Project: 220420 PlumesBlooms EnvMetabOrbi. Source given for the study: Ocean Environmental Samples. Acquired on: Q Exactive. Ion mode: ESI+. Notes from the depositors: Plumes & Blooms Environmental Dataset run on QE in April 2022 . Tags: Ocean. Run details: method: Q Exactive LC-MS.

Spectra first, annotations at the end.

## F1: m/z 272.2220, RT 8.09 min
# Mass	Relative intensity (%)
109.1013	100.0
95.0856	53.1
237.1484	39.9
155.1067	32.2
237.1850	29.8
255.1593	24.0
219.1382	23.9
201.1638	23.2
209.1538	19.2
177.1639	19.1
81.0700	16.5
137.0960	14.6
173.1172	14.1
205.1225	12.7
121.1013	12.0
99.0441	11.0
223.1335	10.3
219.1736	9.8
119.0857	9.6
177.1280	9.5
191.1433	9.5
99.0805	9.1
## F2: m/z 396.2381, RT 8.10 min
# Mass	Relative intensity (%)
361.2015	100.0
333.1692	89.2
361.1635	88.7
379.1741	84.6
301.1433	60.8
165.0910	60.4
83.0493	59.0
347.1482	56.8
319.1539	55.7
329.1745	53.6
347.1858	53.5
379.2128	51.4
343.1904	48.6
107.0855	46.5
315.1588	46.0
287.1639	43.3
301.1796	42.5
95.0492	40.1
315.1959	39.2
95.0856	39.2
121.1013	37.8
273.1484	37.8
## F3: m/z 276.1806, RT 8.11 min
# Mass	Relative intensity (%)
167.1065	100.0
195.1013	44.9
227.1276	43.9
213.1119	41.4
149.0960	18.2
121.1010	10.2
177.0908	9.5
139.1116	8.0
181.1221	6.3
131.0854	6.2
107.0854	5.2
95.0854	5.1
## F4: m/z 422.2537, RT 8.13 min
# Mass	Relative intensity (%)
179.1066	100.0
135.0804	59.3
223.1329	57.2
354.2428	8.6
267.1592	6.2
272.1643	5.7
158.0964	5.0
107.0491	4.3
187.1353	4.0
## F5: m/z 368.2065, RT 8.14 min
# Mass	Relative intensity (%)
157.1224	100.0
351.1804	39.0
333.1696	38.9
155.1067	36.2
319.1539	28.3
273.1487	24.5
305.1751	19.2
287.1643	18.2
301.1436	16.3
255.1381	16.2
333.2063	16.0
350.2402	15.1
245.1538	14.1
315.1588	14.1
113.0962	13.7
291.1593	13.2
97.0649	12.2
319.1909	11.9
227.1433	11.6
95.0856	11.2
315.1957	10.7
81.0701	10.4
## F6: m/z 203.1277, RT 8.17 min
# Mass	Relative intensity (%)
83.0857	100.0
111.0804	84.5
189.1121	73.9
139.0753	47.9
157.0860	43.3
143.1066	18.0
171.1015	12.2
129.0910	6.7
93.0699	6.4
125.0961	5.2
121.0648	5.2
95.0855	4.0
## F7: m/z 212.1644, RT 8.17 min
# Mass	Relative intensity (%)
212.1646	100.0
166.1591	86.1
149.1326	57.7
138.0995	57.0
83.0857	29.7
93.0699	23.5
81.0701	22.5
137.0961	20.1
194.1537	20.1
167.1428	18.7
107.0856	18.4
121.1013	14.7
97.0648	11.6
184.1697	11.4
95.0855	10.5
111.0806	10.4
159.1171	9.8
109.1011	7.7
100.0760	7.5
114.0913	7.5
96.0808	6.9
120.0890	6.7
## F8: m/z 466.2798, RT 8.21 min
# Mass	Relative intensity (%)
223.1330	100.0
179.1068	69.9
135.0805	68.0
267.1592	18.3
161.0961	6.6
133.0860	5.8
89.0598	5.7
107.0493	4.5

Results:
F1 (272.2220): Ion C15H30NO3+, likely [M+NH4]+ of C15H26O3; structure open.
Fragment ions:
- 81.0700 = C6H9+ loss of C9H21NO3
- 95.0856 = C7H11+ loss of C8H19NO3
- 99.0441 = C5H7O2+ loss of C10H23NO
- 99.0805 = C6H11O+ loss of C9H19NO2
- 109.1013 = C8H13+ loss of C7H17NO3
- 119.0857 = C9H11+ loss of C6H19NO3
- 121.1013 = C9H13+ loss of C6H17NO3
- 137.0960 = C9H13O+ loss of C6H17NO2
- 155.1067 = C9H15O2+ loss of C6H15NO
- 173.1172 = C9H17O3+ loss of C6H13N
- 177.1280 = C12H17O+ loss of C3H13NO2
- 177.1639 = C13H21+ loss of C2H9NO3
- 191.1433 = C13H19O+ loss of C2H11NO2
- 201.1638 = C15H21+ loss of H9NO3
- 209.1538 = C13H21O2+ loss of C2H9NO
- 219.1736 = C15H23O+ loss of 2 H2O + NH3
- 237.1850 = C15H25O2+ loss of H2O + NH3
F2 (396.2381): Ion C21H34NO6+, likely [M+NH4]+ of C21H30O6; structure open.
Fragment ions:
- 83.0493 = C5H7O+
- 95.0492 = C6H7O+
- 95.0856 = C7H11+
- 107.0855 = C8H11+
- 121.1013 = C9H13+
- 165.0910 = C10H13O2+
- 287.1639 = C18H23O3+ loss of C3H11NO3
- 301.1433 = C18H21O4+ loss of C3H13NO2
- 301.1796 = C19H25O3+ loss of C2H9NO3
- 315.1588 = C19H23O4+ loss of C2H11NO2
- 315.1959 = C20H27O3+ loss of CH7NO3
- 319.1539 = C18H23O5+ loss of C3H11NO
- 329.1745 = C20H25O4+ loss of CH9NO2
- 333.1692 = C19H25O5+ loss of C2H9NO
- 343.1904 = C21H27O4+ loss of 2 H2O + NH3
- 347.1858 = C20H27O5+ loss of CH7NO
- 361.2015 = C21H29O5+ loss of H2O + NH3
F3 (276.1806): Ion formula C13H26NO5+; adduct and structure open.
Fragment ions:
- 95.0854 = C7H11+ loss of C6H15NO5
- 107.0854 = C8H11+ loss of C5H15NO5
- 121.1010 = C9H13+ loss of C4H13NO5
- 131.0854 = C10H11+ loss of C3H15NO5
- 139.1116 = C9H15O+ loss of C4H11NO4
- 149.0960 = C10H13O+ loss of C3H13NO4
- 167.1065 = C10H15O2+ loss of C3H11NO3
- 177.0908 = C11H13O2+ loss of C2H13NO3
- 181.1221 = C11H17O2+ loss of C2H9NO3
- 195.1013 = C11H15O3+ loss of C2H11NO2
- 213.1119 = C11H17O4+ loss of C2H9NO
- 227.1276 = C12H19O4+ loss of CH7NO
F4 (422.2537): Ion C23H36NO6+, likely [M+NH4]+ of C23H32O6; structure open.
Fragment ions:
- 107.0491 = C7H7O+
- 135.0804 = C9H11O+
- 158.0964 = C11H12N+
- 179.1066 = C11H15O2+
- 223.1329 = C13H19O3+ loss of C10H17NO3
- 267.1592 = C15H23O4+ loss of C8H13NO2
- 272.1643 = C17H22NO2+ loss of C6H14O4
F5 (368.2065): Ion C19H30NO6+, likely [M+NH4]+ of C19H26O6; structure open.
Fragment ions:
- 81.0701 = C6H9+
- 95.0856 = C7H11+
- 97.0649 = C6H9O+
- 113.0962 = C7H13O+
- 155.1067 = C9H15O2+
- 157.1224 = C9H17O2+
- 227.1433 = C16H19O+ loss of C3H11NO5
- 245.1538 = C16H21O2+ loss of C3H9NO4
- 255.1381 = C17H19O2+ loss of C2H11NO4
- 273.1487 = C17H21O3+ loss of C2H9NO3
- 287.1643 = C18H23O3+ loss of CH7NO3
- 291.1593 = C17H23O4+ loss of C2H7NO2
- 301.1436 = C18H21O4+ loss of CH9NO2
- 305.1751 = C18H25O4+ loss of CH5NO2
- 315.1588 = C19H23O4+ loss of 2 H2O + NH3
- 319.1539 = C18H23O5+ loss of CH7NO
- 333.1696 = C19H25O5+ loss of H2O + NH3
- 351.1804 = C19H27O6+ loss of NH3
F6 (203.1277): Ion C10H19O4+, likely [M+H]+ of C10H18O4; structure open.
Fragment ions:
- 83.0857 = C6H11+ loss of C4H8O4
- 93.0699 = C7H9+ loss of C3H10O4
- 95.0855 = C7H11+ loss of C3H8O4
- 111.0804 = C7H11O+ loss of C3H8O3
- 121.0648 = C8H9O+ loss of C2H10O3
- 125.0961 = C8H13O+ loss of C2H6O3
- 129.0910 = C7H13O2+ loss of C3H6O2
- 139.0753 = C8H11O2+ loss of C2H8O2
- 143.1066 = C8H15O2+ loss of C2H4O2
- 157.0860 = C8H13O3+ loss of C2H6O
- 171.1015 = C9H15O3+ loss of CH4O
- 189.1121 = C9H17O4+ loss of CH2
Ranked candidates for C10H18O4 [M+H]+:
- 8-ethoxy-8-oxooctanoic acid, CCOC(=O)CCCCCCC(=O)O, p=0.18
- Dimethyl suberate, COC(=O)CCCCCCC(=O)OC, p=0.13
- Sebacic acid, O=C(O)CCCCCCCCC(=O)O, p=0.09
- COC(=O)CCCCCCCC(=O)O, p=0.08
- none of these, p=0.52
F7 (212.1644): Ion formula C12H22NO2+; adduct and structure open.
Fragment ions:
- 81.0701 = C6H9+ loss of C6H13NO2
- 83.0857 = C6H11+ loss of C6H11NO2
- 93.0699 = C7H9+ loss of C5H13NO2
- 95.0855 = C7H11+ loss of C5H11NO2
- 96.0808 = C6H10N+ loss of C6H12O2
- 97.0648 = C6H9O+ loss of C6H13NO
- 100.0760 = C5H10NO+ loss of C7H12O
- 107.0856 = C8H11+ loss of C4H11NO2
- 109.1011 = C8H13+ loss of C4H9NO2
- 111.0806 = C7H11O+ loss of C5H11NO
- 114.0913 = C6H12NO+ loss of C6H10O
- 121.1013 = C9H13+ loss of C3H9NO2
- 137.0961 = C9H13O+ loss of C3H9NO
- 149.1326 = C11H17+ loss of CH5NO2
- 159.1171 = C12H15+ loss of 2 H2O + NH3
- 166.1591 = C11H20N+ loss of CH2O2
- 167.1428 = C11H19O+ loss of CH3NO
- 184.1697 = C11H22NO+ loss of CO
- 194.1537 = C12H20NO+ loss of H2O
- 212.1646 = precursor
Ranked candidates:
- azacyclotridecane-2,13-dione, O=C1CCCCCCCCCCC(=O)N1 as [M+H]+, p=0.16
- 12-amino-12-oxododecanoic acid, NC(=O)CCCCCCCCCCC(=O)O as [M+H-H2O]+ (in silico), p=0.09
- none of these, p=0.75
F8 (466.2798): Ion C25H40NO7+, likely [M+NH4]+ of C25H36O7; structure open. Likely class: Benzene and substituted derivatives.
Fragment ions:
- 107.0493 = C7H7O+
- 135.0805 = C9H11O+
- 161.0961 = C11H13O+
- 179.1068 = C11H15O2+
- 223.1330 = C13H19O3+
- 267.1592 = C15H23O4+ loss of C10H17NO3
Ranked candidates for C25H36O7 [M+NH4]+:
- CC(C)(c1ccc(OCCOCCO)cc1)c1ccc(OCCOCCOCCO)cc1 (in silico), p=0.21
- none of these, p=0.79
